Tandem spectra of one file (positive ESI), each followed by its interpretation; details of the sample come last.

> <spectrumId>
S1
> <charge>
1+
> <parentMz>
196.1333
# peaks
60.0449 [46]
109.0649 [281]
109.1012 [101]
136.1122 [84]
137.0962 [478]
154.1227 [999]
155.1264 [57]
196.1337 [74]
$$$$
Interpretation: Composition C11H18NO2+; not identified further. Retention time: 2.8 min.
Peak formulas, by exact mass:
- 196.1337 C11H18NO2+ precursor
- 154.1227 C9H16NO+
- 137.0962 C9H13O+
- 136.1122 C9H14N+
- 109.1012 C8H13+
- 109.0649 C7H9O+
- 60.0449 C2H6NO+

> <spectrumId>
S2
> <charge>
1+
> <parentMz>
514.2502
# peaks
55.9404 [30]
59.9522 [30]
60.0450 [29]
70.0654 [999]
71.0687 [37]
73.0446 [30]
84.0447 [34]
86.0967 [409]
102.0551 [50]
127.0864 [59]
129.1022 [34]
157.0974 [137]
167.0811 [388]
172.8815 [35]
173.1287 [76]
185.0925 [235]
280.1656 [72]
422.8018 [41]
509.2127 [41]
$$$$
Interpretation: Likely formula C22H35N5O9 ([M+H]+, ion C22H36N5O9+). Retention time: 2.8 min.
Peak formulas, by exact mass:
- 280.1656 C14H22N3O3+
- 185.0925 C8H13N2O3+
- 173.1287 C8H17N2O2+
- 167.0811 C8H11N2O2+
- 157.0974 C7H13N2O2+
- 127.0864 C6H11N2O+
- 102.0551 C4H8NO2+
- 86.0967 C5H12N+
- 70.0654 C4H8N+

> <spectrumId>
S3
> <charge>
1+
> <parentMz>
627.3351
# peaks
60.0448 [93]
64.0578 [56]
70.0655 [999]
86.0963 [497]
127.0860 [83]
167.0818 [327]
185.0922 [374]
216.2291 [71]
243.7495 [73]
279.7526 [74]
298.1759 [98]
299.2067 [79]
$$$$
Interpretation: Composition C28H47N6O10+; not identified further. Retention time: 2.9 min.
Peak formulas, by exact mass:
- 299.2067 C14H27N4O3+
- 298.1759 C14H24N3O4+
- 185.0922 C8H13N2O3+
- 167.0818 C8H11N2O2+
- 127.0860 C6H11N2O+
- 86.0963 C5H12N+
- 70.0655 C4H8N+
- 60.0448 C2H6NO+

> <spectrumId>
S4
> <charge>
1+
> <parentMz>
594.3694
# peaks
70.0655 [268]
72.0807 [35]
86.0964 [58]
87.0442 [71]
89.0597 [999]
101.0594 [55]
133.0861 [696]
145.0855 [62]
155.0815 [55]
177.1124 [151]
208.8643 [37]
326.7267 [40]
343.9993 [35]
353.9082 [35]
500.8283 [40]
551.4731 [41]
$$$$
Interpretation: Composition C25H56NO14+; not identified further. Retention time: 2.9 min.
Peak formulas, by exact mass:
- 177.1124 C8H17O4+
- 145.0855 C7H13O3+
- 133.0861 C6H13O3+
- 101.0594 C5H9O2+
- 89.0597 C4H9O2+
- 87.0442 C4H7O2+

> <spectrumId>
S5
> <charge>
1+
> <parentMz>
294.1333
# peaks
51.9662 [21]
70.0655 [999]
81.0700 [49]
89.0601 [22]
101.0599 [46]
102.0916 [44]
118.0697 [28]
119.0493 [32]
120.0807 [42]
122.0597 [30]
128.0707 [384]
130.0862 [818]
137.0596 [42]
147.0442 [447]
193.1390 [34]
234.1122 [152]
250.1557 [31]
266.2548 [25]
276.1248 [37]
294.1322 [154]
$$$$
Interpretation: Likely formula C15H19NO5 ([M+H]+, ion C15H20NO5+). Class: Carboxylic acids and derivatives. Retention time: 2.9 min.
Peak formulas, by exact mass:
- 294.1322 C15H20NO5+ precursor
- 234.1122 C13H16NO3+
- 147.0442 C9H7O2+
- 137.0596 C8H9O2+
- 130.0862 C6H12NO2+
- 128.0707 C6H10NO2+
- 120.0807 C8H10N+
- 102.0916 C5H12NO+
- 101.0599 C5H9O2+
- 81.0700 C6H9+
- 70.0655 C4H8N+

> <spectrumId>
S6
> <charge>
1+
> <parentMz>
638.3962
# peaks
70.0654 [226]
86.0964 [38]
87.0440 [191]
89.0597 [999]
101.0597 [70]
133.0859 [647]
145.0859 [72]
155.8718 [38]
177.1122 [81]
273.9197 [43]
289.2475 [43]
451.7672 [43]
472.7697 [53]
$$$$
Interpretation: Composition C27H60NO15+; not identified further. Retention time: 2.9 min.
Peak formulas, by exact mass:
- 177.1122 C8H17O4+
- 145.0859 C7H13O3+
- 133.0859 C6H13O3+
- 101.0597 C5H9O2+
- 89.0597 C4H9O2+
- 87.0440 C4H7O2+

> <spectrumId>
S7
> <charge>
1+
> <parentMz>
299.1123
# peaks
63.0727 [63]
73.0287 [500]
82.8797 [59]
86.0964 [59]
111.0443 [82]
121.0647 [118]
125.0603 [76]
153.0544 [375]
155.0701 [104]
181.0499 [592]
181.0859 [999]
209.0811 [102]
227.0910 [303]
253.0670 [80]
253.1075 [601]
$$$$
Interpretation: Likely formula C14H18O7 ([M+H]+, ion C14H19O7+). Retention time: 3.0 min.
Peak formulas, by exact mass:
- 253.1075 C13H17O5+
- 227.0910 C11H15O5+
- 209.0811 C11H13O4+
- 181.0859 C10H13O3+
- 181.0499 C9H9O4+
- 155.0701 C8H11O3+
- 153.0544 C8H9O3+
- 125.0603 C7H9O2+
- 121.0647 C8H9O+
- 111.0443 C6H7O2+
- 73.0287 C3H5O2+

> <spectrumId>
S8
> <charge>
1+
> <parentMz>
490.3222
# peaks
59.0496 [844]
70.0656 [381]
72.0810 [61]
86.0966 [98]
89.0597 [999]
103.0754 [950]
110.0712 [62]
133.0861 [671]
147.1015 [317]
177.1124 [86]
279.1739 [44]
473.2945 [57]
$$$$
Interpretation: Composition C21H48NO11+; not identified further. Retention time: 3.1 min.
Peak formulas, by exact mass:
- 473.2945 C21H45O11+
- 177.1124 C8H17O4+
- 147.1015 C7H15O3+
- 133.0861 C6H13O3+
- 103.0754 C5H11O2+
- 89.0597 C4H9O2+
- 59.0496 C3H7O+

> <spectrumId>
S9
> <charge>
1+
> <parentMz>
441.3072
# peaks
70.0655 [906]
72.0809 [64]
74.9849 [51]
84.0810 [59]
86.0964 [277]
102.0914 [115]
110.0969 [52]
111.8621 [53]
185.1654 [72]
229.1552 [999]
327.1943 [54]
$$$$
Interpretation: Likely formula C22H40N4O5 ([M+H]+, ion C22H41N4O5+). Retention time: 3.1 min.
Chance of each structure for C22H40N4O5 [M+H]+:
- CCC(C)C(N)C(=O)NC(C(=O)N1CCCC1C(=O)NC(C(=O)O)C(C)CC)C(C)C (in silico) 0.13
- none of these 0.87
Peak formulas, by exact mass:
- 229.1552 C11H21N2O3+
- 185.1654 C10H21N2O+
- 110.0969 C7H12N+
- 102.0914 C5H12NO+
- 86.0964 C5H12N+
- 84.0810 C5H10N+
- 72.0809 C4H10N+
- 70.0655 C4H8N+

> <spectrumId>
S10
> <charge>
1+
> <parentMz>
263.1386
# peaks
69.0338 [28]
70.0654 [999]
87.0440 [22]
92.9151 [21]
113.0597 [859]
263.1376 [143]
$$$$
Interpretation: Tentative composition C14H19N2O3+. Retention time: 3.1 min.
Peak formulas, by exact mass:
- 263.1376 C14H19N2O3+ precursor
- 113.0597 C6H9O2+
- 70.0654 C4H8N+

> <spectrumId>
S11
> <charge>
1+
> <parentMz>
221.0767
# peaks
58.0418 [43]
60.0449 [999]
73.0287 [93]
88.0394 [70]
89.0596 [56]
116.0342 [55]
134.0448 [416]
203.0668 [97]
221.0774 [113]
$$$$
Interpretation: Likely formula C7H12N2O6 ([M+H]+, ion C7H13N2O6+). Class: Carboxylic acids and derivatives. Retention time: 3.2 min.
Chance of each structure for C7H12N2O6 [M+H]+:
- H-ser-asp-oh, NC(CO)C(=O)NC(CC(=O)O)C(=O)O 0.48
- none of these 0.52
Peak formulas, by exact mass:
- 221.0774 C7H13N2O6+ precursor
- 203.0668 C7H11N2O5+
- 134.0448 C4H8NO4+
- 116.0342 C4H6NO3+
- 89.0596 C4H9O2+
- 88.0394 C3H6NO2+
- 73.0287 C3H5O2+
- 60.0449 C2H6NO+

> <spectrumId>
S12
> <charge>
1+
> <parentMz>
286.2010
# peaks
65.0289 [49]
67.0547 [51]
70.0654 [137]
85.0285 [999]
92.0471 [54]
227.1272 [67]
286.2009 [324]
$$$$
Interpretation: Composition C15H28NO4+; not identified further. Retention time: 3.4 min.
Peak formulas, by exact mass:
- 286.2009 C15H28NO4+ precursor
- 227.1272 C12H19O4+
- 85.0285 C4H5O2+
- 70.0654 C4H8N+
- 67.0547 C5H7+

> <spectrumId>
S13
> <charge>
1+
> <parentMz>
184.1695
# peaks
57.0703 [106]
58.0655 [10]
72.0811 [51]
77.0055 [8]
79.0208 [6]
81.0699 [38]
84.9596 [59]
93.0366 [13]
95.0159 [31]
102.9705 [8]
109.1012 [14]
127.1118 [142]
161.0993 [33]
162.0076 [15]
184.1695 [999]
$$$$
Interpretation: Composition C11H22NO+; not identified further. Retention time: 3.5 min.
Peak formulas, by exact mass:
- 184.1695 C11H22NO+ precursor
- 127.1118 C8H15O+
- 109.1012 C8H13+
- 81.0699 C6H9+
- 72.0811 C4H10N+
- 58.0655 C3H8N+
- 57.0703 C4H9+

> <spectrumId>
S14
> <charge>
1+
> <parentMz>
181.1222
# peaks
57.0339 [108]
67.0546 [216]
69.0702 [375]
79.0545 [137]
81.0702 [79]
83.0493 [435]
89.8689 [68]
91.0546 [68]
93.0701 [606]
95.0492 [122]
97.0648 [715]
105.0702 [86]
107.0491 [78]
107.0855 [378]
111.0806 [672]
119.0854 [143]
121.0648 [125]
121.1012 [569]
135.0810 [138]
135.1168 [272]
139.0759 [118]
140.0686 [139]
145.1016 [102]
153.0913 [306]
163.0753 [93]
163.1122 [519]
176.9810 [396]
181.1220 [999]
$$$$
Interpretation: Composition C11H17O2+; not identified further. Retention time: 3.5 min.
Peak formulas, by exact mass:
- 181.1220 C11H17O2+ precursor
- 163.1122 C11H15O+
- 153.0913 C9H13O2+
- 145.1016 C11H13+
- 139.0759 C8H11O2+
- 135.1168 C10H15+
- 135.0810 C9H11O+
- 121.1012 C9H13+
- 121.0648 C8H9O+
- 119.0854 C9H11+
- 111.0806 C7H11O+
- 107.0855 C8H11+
- 107.0491 C7H7O+
- 105.0702 C8H9+
- 97.0648 C6H9O+
- 95.0492 C6H7O+
- 93.0701 C7H9+
- 91.0546 C7H7+
- 83.0493 C5H7O+
- 81.0702 C6H9+
- 79.0545 C6H7+
- 69.0702 C5H9+
- 67.0546 C5H7+
- 57.0339 C3H5O+

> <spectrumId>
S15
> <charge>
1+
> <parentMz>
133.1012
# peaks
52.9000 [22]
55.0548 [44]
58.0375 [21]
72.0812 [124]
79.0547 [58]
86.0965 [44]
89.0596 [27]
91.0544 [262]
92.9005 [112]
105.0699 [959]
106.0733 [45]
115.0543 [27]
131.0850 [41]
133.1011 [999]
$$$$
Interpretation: Composition C10H13+; not identified further. Retention time: 3.7 min.
Peak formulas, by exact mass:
- 133.1011 C10H13+ precursor
- 105.0699 C8H9+
- 91.0544 C7H7+
- 79.0547 C6H7+
- 55.0548 C4H7+

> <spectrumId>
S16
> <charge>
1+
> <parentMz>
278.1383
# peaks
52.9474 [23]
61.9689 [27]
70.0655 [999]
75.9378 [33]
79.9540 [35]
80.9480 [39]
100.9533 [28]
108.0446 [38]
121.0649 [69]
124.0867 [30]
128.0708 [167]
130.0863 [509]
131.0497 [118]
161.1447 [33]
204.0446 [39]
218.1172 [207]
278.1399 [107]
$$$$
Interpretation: Likely formula C15H19NO4 ([M+H]+, ion C15H20NO4+). Class: Carboxylic acids and derivatives. Retention time: 3.8 min.
Chance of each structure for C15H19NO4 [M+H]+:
- COC(=O)C1CCCN1C(=O)C(O)Cc1ccccc1 (in silico) 0.21
- none of these 0.79
Peak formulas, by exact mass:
- 278.1399 C15H20NO4+ precursor
- 218.1172 C13H16NO2+
- 131.0497 C9H7O+
- 130.0863 C6H12NO2+
- 128.0708 C6H10NO2+
- 121.0649 C8H9O+
- 70.0655 C4H8N+

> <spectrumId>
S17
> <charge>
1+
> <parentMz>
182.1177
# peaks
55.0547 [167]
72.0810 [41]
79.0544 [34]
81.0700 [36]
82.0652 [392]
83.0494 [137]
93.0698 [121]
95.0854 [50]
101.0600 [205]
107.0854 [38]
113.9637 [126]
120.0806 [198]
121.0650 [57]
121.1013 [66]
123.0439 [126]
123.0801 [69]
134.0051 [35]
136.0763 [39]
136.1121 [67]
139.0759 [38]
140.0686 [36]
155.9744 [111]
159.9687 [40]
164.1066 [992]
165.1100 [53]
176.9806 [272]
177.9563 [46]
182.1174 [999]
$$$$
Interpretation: Likely formula C10H15NO2 ([M+H]+, ion C10H16NO2+). Retention time: 3.9 min.
Chance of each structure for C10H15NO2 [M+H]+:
- Cc1cccn1CCCCC(=O)O (in silico) 0.06
- 5-(3-methyl-1H-pyrrol-2-yl)pentanoic acid, Cc1cc[nH]c1CCCCC(=O)O 0.05
- 5-(3-methylpyrrol-1-yl)pentanoic acid, Cc1ccn(CCCCC(=O)O)c1 0.05
- none of these 0.84
Peak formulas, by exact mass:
- 182.1174 C10H16NO2+ precursor
- 164.1066 C10H14NO+
- 136.1121 C9H14N+
- 123.0801 C8H11O+
- 123.0439 C7H7O2+
- 121.1013 C9H13+
- 121.0650 C8H9O+
- 120.0806 C8H10N+
- 101.0600 C5H9O2+
- 95.0854 C7H11+
- 93.0698 C7H9+
- 83.0494 C5H7O+
- 82.0652 C5H8N+
- 72.0810 C4H10N+
- 55.0547 C4H7+

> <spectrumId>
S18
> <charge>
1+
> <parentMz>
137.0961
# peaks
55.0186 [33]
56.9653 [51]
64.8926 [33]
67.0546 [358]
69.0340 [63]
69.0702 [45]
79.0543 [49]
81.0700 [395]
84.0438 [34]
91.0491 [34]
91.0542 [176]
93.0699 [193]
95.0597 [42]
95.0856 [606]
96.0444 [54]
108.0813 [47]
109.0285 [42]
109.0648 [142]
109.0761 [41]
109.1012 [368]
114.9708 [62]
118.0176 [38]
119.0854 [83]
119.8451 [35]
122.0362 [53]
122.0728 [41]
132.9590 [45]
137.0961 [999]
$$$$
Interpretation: Composition C9H13O+; not identified further. Retention time: 3.9 min.
Peak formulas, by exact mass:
- 137.0961 C9H13O+ precursor
- 119.0854 C9H11+
- 109.1012 C8H13+
- 109.0648 C7H9O+
- 95.0856 C7H11+
- 93.0699 C7H9+
- 91.0542 C7H7+
- 81.0700 C6H9+
- 79.0543 C6H7+
- 69.0702 C5H9+
- 69.0340 C4H5O+
- 67.0546 C5H7+
- 55.0186 C3H3O+

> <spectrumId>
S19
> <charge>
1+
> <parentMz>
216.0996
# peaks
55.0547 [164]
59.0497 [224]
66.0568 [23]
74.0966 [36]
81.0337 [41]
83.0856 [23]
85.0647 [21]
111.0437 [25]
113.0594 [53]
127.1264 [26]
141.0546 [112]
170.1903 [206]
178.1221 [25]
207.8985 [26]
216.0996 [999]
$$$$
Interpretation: Composition C11H15NNaO2+; not identified further. Another ion of the same compound would help confirm this. Retention time: 4.3 min.
Peak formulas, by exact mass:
- 216.0996 C11H15NNaO2+ precursor
- 141.0546 C8H8NNa+•
- 113.0594 C6H9O2+
- 111.0437 C6H7O2+
- 85.0647 C5H9O+
- 83.0856 C6H11+
- 81.0337 C5H5O+
- 74.0966 C4H12N+
- 59.0497 C3H7O+
- 55.0547 C4H7+

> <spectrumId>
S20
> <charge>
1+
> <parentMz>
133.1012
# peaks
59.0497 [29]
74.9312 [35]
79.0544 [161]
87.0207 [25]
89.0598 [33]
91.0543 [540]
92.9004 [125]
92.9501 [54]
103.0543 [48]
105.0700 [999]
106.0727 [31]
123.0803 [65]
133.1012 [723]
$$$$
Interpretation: Composition C10H13+; not identified further. Retention time: 4.4 min.
Peak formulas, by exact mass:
- 133.1012 C10H13+ precursor
- 105.0700 C8H9+
- 103.0543 C8H7+
- 91.0543 C7H7+
- 79.0544 C6H7+

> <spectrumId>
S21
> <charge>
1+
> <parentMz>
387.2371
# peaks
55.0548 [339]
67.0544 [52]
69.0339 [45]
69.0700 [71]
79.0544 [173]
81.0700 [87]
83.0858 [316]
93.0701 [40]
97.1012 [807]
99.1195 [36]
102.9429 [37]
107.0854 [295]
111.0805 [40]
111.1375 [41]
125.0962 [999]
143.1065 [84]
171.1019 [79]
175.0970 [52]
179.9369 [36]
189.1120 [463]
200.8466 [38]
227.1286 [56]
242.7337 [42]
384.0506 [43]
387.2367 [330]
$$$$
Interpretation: Composition C20H35O7+; not identified further. Retention time: 4.4 min.
Peak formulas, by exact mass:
- 387.2367 C20H35O7+ precursor
- 227.1286 C12H19O4+
- 189.1120 C9H17O4+
- 175.0970 C8H15O4+
- 171.1019 C9H15O3+
- 143.1065 C8H15O2+
- 125.0962 C8H13O+
- 107.0854 C8H11+
- 97.1012 C7H13+
- 93.0701 C7H9+
- 83.0858 C6H11+
- 81.0700 C6H9+
- 79.0544 C6H7+
- 69.0700 C5H9+
- 69.0339 C4H5O+
- 67.0544 C5H7+
- 55.0548 C4H7+

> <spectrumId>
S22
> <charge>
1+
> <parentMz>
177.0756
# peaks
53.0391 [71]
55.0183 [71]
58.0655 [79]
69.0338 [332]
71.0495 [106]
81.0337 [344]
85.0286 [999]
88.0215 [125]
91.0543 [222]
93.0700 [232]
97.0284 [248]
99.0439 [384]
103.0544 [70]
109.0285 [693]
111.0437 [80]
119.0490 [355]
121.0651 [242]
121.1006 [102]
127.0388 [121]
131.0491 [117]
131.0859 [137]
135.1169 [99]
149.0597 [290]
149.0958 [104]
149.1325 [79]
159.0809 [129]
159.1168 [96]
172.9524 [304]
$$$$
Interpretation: Composition C7H13O5+; not identified further. Retention time: 4.5 min.
Chance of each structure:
- 4-methoxy-6,8-dioxabicyclo[3.2.1]octane-2,3-diol, COC1C2OCC(O2)C(O)C1O as [M+H]+ 0.20
- 2-methoxy-6,8-dioxabicyclo[3.2.1]octane-3,4-diol, COC1C2COC(O2)C(O)C1O as [M+H]+ 0.04
- 3-methoxy-6,8-dioxabicyclo[3.2.1]octane-2,4-diol, COC1C(O)C2COC(O2)C1O as [M+H]+ 0.04
- 6-O-Methyl-galactopyranose, COCC1OC(O)C(O)C(O)C1O as [M+H-H2O]+ 0.04
- 5-methoxy-7-oxabicyclo[4.1.0]heptane-2,3,4-triol, COC1C(O)C(O)C(O)C2OC12 as [M+H]+ 0.04
- none of these 0.64
Peak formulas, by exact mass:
- 127.0388 C6H7O3+
- 111.0437 C6H7O2+
- 109.0285 C6H5O2+
- 99.0439 C5H7O2+
- 97.0284 C5H5O2+
- 85.0286 C4H5O2+
- 81.0337 C5H5O+
- 71.0495 C4H7O+
- 69.0338 C4H5O+
- 55.0183 C3H3O+
- 53.0391 C4H5+

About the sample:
Sample origin: Homo sapiens
Mass spectrometer: Q Exactive
Run details: extract: 80% methanol; time: waking; material: saliva
Study: SEED - Saliva Dataset
